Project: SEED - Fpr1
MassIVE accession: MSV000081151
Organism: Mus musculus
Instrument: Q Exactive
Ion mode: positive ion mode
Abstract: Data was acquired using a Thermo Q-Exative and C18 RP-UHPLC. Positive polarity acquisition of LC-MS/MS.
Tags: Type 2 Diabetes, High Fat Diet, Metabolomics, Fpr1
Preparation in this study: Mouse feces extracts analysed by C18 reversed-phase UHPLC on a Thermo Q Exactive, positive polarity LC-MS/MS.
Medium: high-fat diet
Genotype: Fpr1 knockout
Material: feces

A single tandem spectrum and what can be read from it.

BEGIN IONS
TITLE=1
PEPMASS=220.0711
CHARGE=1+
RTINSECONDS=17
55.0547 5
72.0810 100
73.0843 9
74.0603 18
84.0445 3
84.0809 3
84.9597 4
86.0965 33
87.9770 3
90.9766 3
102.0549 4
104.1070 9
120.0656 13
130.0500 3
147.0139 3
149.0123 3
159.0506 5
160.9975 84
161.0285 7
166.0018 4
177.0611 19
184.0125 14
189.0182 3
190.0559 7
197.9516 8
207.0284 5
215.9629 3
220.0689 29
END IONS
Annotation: Ion formula C6H16NNaO4P+; adduct and structure open. Another ion of the same compound would help confirm this.
